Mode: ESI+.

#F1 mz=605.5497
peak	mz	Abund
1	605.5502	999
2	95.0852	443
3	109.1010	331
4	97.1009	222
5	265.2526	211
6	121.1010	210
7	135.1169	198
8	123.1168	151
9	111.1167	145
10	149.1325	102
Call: Ion formula C39H73O4+; adduct and structure open. Class: Glycerolipids. Estimated probability 1.00. tR 55.2 min.
Assigned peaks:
- 605.5502 C39H73O4+ (precursor)
- 265.2526 C18H33O+
- 149.1325 C11H17+
- 135.1169 C10H15+
- 123.1168 C9H15+
- 121.1010 C9H13+
- 111.1167 C8H15+
- 109.1010 C8H13+
- 97.1009 C7H13+
- 95.0852 C7H11+

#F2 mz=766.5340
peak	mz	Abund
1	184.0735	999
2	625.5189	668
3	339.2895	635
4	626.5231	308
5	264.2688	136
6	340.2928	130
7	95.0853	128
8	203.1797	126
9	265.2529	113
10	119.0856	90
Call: Ion formula C43H77NO8P+; adduct and structure open. Class: Glycerophospholipids. Estimated probability 0.99. tR 54.8 min.
Assigned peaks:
- 625.5189 C41H69O4+
- 339.2895 C21H39O3+
- 265.2529 C18H33O+
- 264.2688 C18H34N+
- 203.1797 C15H23+
- 184.0735 C5H15NO4P+
- 119.0856 C9H11+
- 95.0853 C7H11+

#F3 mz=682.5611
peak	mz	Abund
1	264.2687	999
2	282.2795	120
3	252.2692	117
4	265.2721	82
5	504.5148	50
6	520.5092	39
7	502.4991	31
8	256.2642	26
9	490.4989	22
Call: Likely formula C40H77NO8 ([M+H-H2O]+, ion C40H76NO7+). Class: Sphingolipids. Estimated probability 0.99. tR 53.1 min.
Assigned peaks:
- 504.5148 C34H66NO+
- 282.2795 C18H36NO+
- 264.2687 C18H34N+
- 252.2692 C17H34N+

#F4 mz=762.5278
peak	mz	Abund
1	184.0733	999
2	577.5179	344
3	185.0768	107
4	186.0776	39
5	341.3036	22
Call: PS 34:1, C40H76NO10P, [M+H]+; phosphatidylserine by its class-specific fragments. tR 52.1 min.
Assigned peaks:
- 577.5179 C37H69O4+

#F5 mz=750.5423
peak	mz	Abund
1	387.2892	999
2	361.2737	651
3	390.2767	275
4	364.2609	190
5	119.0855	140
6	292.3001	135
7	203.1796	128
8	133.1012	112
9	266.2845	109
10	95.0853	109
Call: Ion formula C43H77NO7P+; adduct and structure open. Class: Glycerophospholipids. Estimated probability 1.00. tR 56.7 min.
Assigned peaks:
- 390.2767 C20H41NO4P+
- 387.2892 C25H39O3+
- 364.2609 C18H39NO4P+
- 361.2737 C23H37O3+
- 292.3001 C20H38N+
- 266.2845 C18H36N+
- 203.1796 C15H23+
- 133.1012 C10H13+
- 119.0855 C9H11+
- 95.0853 C7H11+

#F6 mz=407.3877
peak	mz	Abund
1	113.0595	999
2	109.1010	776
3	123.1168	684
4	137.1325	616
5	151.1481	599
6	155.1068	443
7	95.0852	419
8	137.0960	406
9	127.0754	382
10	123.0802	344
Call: Ion formula C27H51O2+; adduct and structure open. Estimated probability 0.94. tR 48.0 min.
Assigned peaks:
- 155.1068 C9H15O2+
- 151.1481 C11H19+
- 137.1325 C10H17+
- 137.0960 C9H13O+
- 127.0754 C7H11O2+
- 123.1168 C9H15+
- 123.0802 C8H11O+
- 113.0595 C6H9O2+
- 109.1010 C8H13+
- 95.0852 C7H11+

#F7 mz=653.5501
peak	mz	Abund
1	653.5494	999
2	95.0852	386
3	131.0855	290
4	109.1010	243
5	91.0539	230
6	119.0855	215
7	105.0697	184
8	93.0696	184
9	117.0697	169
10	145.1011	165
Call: Ion formula C43H73O4+; adduct and structure open. Class: Glycerolipids. Estimated probability 0.98. tR 50.7 min.
Assigned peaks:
- 653.5494 C43H73O4+ (precursor)
- 145.1011 C11H13+
- 131.0855 C10H11+
- 119.0855 C9H11+
- 117.0697 C9H9+
- 109.1010 C8H13+
- 105.0697 C8H9+
- 95.0852 C7H11+
- 93.0696 C7H9+
- 91.0539 C7H7+

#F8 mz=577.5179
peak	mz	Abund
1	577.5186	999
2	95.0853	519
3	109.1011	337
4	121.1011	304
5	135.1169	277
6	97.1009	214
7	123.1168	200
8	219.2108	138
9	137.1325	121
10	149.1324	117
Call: Ion formula C37H69O4+; adduct and structure open. Class: Glycerolipids. Estimated probability 1.00. tR 49.8 min.
Assigned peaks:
- 577.5186 C37H69O4+ (precursor)
- 219.2108 C16H27+
- 149.1324 C11H17+
- 137.1325 C10H17+
- 135.1169 C10H15+
- 123.1168 C9H15+
- 121.1011 C9H13+
- 109.1011 C8H13+
- 97.1009 C7H13+
- 95.0853 C7H11+

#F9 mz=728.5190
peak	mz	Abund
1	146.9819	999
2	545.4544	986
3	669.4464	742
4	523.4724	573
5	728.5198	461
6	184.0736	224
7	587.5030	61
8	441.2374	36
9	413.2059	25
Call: Ion formula C38H76NNaO8P+; adduct and structure open. Class: Glycerophospholipids. Estimated probability 0.96. tR 53.6 min.
Assigned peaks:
- 728.5198 C38H76NNaO8P+ (precursor)
- 669.4464 C35H67NaO8P+ (C3H9N lost)
- 523.4724 C33H63O4+
- 146.9819 C2H5NaO4P+

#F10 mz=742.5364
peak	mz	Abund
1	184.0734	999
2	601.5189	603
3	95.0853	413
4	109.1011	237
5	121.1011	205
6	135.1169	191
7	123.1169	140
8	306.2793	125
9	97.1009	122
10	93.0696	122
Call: Ion formula C41H77NO8P+; adduct and structure open. Class: Glycerophospholipids. Estimated probability 1.00. tR 55.3 min.
Assigned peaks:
- 601.5189 C39H69O4+
- 306.2793 C20H36NO+
- 184.0734 C5H15NO4P+
- 135.1169 C10H15+
- 123.1169 C9H15+
- 121.1011 C9H13+
- 109.1011 C8H13+
- 97.1009 C7H13+
- 95.0853 C7H11+
- 93.0696 C7H9+

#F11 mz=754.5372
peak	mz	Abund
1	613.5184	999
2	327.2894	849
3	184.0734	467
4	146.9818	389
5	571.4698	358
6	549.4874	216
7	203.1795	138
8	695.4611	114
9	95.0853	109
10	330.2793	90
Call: Ion formula C42H77NO8P+; adduct and structure open. Class: Glycerophospholipids. Estimated probability 1.00. tR 56.3 min.
Assigned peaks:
- 613.5184 C40H69O4+
- 571.4698 C37H63O4+
- 549.4874 C35H65O4+
- 330.2793 C22H36NO+
- 327.2894 C20H39O3+
- 203.1795 C15H23+
- 184.0734 C5H15NO4P+
- 95.0853 C7H11+

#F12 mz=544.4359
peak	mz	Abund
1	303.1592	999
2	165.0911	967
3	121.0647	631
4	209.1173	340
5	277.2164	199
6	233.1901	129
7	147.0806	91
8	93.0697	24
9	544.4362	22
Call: Ion formula C34H58NO4+; adduct and structure open. Estimated probability 0.98. tR 47.0 min.
Assigned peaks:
- 544.4362 C34H58NO4+ (precursor)
- 303.1592 C18H23O4+
- 277.2164 C18H29O2+
- 233.1901 C16H25O+
- 209.1173 C12H17O3+
- 165.0911 C10H13O2+
- 147.0806 C10H11O+
- 121.0647 C8H9O+

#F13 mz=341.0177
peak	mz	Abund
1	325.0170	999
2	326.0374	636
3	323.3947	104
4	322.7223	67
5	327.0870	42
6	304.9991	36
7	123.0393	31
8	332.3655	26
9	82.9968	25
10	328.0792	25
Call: Not annotated. tR 56.1 min.

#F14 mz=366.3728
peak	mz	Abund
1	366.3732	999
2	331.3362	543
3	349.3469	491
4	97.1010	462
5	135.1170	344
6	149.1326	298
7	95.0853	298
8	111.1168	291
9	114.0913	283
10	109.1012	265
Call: Likely formula C24H47NO ([M+H]+, ion C24H48NO+). Class: Fatty Acyls. Estimated probability 0.98. tR 47.6 min.
Assigned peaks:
- 366.3732 C24H48NO+ (precursor)
- 349.3469 C24H45O+ (NH3 lost)
- 331.3362 C24H43+ (H2O + NH3 lost)
- 149.1326 C11H17+
- 135.1170 C10H15+
- 114.0913 C6H12NO+
- 111.1168 C8H15+
- 109.1012 C8H13+
- 97.1010 C7H13+
- 95.0853 C7H11+

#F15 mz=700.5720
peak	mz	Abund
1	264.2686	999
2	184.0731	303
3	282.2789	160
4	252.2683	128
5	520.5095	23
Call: Fragments are those of a hexosylceramide. Mass fits HexCer 18:1;O2/16:0, C40H77NO8, as [M+H]+. Double-bond positions are not determined. tR 53.0 min.
Assigned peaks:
- 282.2789 C18H36NO+
- 264.2686 C18H34N+
- 252.2683 C17H34N+

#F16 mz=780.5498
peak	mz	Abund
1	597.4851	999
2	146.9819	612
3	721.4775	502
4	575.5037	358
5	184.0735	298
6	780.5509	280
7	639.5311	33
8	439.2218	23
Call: Likely formula C42H80NO8P ([M+Na]+, ion C42H80NNaO8P+). Class: Glycerophospholipids. Estimated probability 0.96. tR 55.7 min.
Assigned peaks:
- 780.5509 C42H80NNaO8P+ (precursor)
- 721.4775 C39H71NaO8P+ (C3H9N lost)
- 575.5037 C37H67O4+
- 146.9819 C2H5NaO4P+

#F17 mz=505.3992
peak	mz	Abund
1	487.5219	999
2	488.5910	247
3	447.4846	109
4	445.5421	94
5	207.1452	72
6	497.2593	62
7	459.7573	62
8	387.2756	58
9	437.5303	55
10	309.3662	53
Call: No confident match or formula. tR 52.6 min.

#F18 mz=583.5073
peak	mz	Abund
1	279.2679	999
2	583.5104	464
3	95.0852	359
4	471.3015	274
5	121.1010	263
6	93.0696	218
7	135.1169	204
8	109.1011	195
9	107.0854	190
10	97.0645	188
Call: Tentative composition C39H67O3+. Estimated probability 0.51. tR 56.4 min.
Assigned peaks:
- 583.5104 C39H67O3+ (precursor)
- 279.2679 C19H35O+
- 135.1169 C10H15+
- 121.1010 C9H13+
- 109.1011 C8H13+
- 107.0854 C8H11+
- 97.0645 C6H9O+
- 95.0852 C7H11+
- 93.0696 C7H9+

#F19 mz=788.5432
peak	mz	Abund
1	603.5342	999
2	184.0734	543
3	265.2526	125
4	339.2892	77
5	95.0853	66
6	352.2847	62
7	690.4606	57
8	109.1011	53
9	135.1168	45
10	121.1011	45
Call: Fragments are those of a phosphatidylserine. Mass fits PS 36:2, C42H78NO10P, as [M+H]+. tR 51.8 min.
Assigned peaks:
- 603.5342 C39H71O4+
- 352.2847 C21H38NO3+
- 339.2892 C21H39O3+
- 265.2526 C18H33O+
- 135.1168 C10H15+
- 121.1011 C9H13+
- 109.1011 C8H13+
- 95.0853 C7H11+

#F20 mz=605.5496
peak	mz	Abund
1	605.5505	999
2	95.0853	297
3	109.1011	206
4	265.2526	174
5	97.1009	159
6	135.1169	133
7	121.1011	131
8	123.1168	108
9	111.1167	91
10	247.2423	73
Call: Likely formula C39H74O5 ([M+H-H2O]+, ion C39H73O4+). Class: Glycerolipids. Estimated probability 0.95. tR 53.0 min.
Assigned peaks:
- 605.5505 C39H73O4+ (precursor)
- 265.2526 C18H33O+
- 247.2423 C18H31+
- 135.1169 C10H15+
- 123.1168 C9H15+
- 121.1011 C9H13+
- 111.1167 C8H15+
- 109.1011 C8H13+
- 97.1009 C7H13+
- 95.0853 C7H11+

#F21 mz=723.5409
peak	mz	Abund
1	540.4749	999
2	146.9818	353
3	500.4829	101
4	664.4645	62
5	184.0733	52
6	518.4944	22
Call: Lipid SM 34:2;O2 (C39H77N2O6P, [M+Na]+); chains and positions are not fixed. Estimated probability 0.96. tR 48.9 min.
Assigned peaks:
- 664.4645 C36H68NNaO6P+ (C3H9N lost)
- 500.4829 C34H62NO+
- 146.9818 C2H5NaO4P+

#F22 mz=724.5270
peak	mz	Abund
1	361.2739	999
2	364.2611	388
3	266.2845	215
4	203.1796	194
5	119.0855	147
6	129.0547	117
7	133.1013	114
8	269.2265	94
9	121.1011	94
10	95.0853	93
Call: Ion formula C41H75NO7P+; adduct and structure open. Class: Glycerophospholipids. Estimated probability 1.00. tR 56.2 min.
Assigned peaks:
- 364.2611 C18H39NO4P+
- 361.2739 C23H37O3+
- 269.2265 C20H29+
- 266.2845 C18H36N+
- 203.1796 C15H23+
- 133.1013 C10H13+
- 129.0547 C6H9O3+
- 121.1011 C9H13+
- 119.0855 C9H11+
- 95.0853 C7H11+

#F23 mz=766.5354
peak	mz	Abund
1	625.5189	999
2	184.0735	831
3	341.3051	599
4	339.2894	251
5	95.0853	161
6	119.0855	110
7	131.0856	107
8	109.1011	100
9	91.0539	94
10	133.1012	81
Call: Ion formula C43H77NO8P+; adduct and structure open. Class: Glycerophospholipids. Estimated probability 1.00. tR 55.9 min.
Assigned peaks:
- 625.5189 C41H69O4+
- 341.3051 C21H41O3+
- 339.2894 C21H39O3+
- 184.0735 C5H15NO4P+
- 133.1012 C10H13+
- 131.0856 C10H11+
- 119.0855 C9H11+
- 109.1011 C8H13+
- 95.0853 C7H11+
- 91.0539 C7H7+

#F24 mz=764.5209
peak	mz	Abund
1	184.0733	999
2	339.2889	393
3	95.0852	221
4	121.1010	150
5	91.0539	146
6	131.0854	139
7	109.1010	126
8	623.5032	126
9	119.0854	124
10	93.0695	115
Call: Ion formula C43H75NO8P+; adduct and structure open. Class: Glycerophospholipids. Estimated probability 0.98. tR 52.8 min.
Assigned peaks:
- 623.5032 C41H67O4+
- 339.2889 C21H39O3+
- 184.0733 C5H15NO4P+
- 131.0854 C10H11+
- 121.1010 C9H13+
- 119.0854 C9H11+
- 109.1010 C8H13+
- 95.0852 C7H11+
- 93.0695 C7H9+
- 91.0539 C7H7+

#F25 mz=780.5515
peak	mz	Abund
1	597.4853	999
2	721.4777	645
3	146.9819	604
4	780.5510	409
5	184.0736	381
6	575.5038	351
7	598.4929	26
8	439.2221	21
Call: Likely formula C42H80NO8P ([M+Na]+, ion C42H80NNaO8P+). Class: Glycerophospholipids. Estimated probability 0.96. tR 54.6 min.
Assigned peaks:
- 780.5510 C42H80NNaO8P+ (precursor)
- 721.4777 C39H71NaO8P+ (C3H9N lost)
- 575.5038 C37H67O4+
- 146.9819 C2H5NaO4P+

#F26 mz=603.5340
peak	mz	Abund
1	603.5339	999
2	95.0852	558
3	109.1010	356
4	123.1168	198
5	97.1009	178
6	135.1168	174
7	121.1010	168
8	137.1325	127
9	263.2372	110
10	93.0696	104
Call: Likely formula C39H72O5 ([M+H-H2O]+, ion C39H71O4+). Class: Glycerolipids. Estimated probability 0.92. tR 50.6 min.
Assigned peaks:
- 603.5339 C39H71O4+ (precursor)
- 263.2372 C18H31O+
- 137.1325 C10H17+
- 135.1168 C10H15+
- 123.1168 C9H15+
- 121.1010 C9H13+
- 109.1010 C8H13+
- 97.1009 C7H13+
- 95.0852 C7H11+
- 93.0696 C7H9+

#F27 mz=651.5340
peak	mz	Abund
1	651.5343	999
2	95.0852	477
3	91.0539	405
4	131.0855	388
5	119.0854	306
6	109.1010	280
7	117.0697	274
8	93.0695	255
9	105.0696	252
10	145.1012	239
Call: Likely formula C43H72O5 ([M+H-H2O]+, ion C43H71O4+). Class: Glycerolipids. Estimated probability 0.95. tR 49.7 min.
Assigned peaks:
- 651.5343 C43H71O4+ (precursor)
- 145.1012 C11H13+
- 131.0855 C10H11+
- 119.0854 C9H11+
- 117.0697 C9H9+
- 109.1010 C8H13+
- 105.0696 C8H9+
- 95.0852 C7H11+
- 93.0695 C7H9+
- 91.0539 C7H7+

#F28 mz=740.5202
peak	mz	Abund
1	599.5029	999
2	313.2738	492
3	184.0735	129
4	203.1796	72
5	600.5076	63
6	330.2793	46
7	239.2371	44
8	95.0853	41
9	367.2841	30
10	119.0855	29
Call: Ion formula C41H75NO8P+; adduct and structure open. Class: Glycerophospholipids. Estimated probability 1.00. tR 54.5 min.
Assigned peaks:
- 599.5029 C39H67O4+
- 330.2793 C22H36NO+
- 313.2738 C19H37O3+
- 239.2371 C16H31O+
- 203.1796 C15H23+
- 184.0735 C5H15NO4P+
- 95.0853 C7H11+

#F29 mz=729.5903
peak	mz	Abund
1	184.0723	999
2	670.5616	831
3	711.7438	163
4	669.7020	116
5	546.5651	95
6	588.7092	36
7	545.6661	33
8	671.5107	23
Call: SM 36:2;O2, C41H81N2O6P, [M+H]+; sphingomyelin by its class-specific fragments. tR 53.4 min.
Assigned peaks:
- 184.0723 C5H15NO4P+

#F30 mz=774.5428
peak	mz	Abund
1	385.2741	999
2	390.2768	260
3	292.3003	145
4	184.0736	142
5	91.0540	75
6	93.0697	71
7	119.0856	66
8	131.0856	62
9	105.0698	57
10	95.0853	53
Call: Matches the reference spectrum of PE O-40:8: C45H76NO7P, ion [M+H]+. Belongs to ether phosphatidylethanolamine. tR 55.9 min.
Assigned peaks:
- 390.2768 C20H41NO4P+
- 385.2741 C25H37O3+
- 292.3003 C20H38N+
- 184.0736 C5H15NO4P+
- 131.0856 C10H11+
- 119.0856 C9H11+
- 105.0698 C8H9+
- 95.0853 C7H11+
- 93.0697 C7H9+
- 91.0540 C7H7+

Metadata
Organism: Homo sapiens
Acquired on: LTQ Orbitrap Velos
Time: 48 h
Material: primary lung fibroblasts
Method: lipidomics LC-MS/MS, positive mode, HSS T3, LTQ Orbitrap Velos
Treatment: mock infection (no virus)
Title: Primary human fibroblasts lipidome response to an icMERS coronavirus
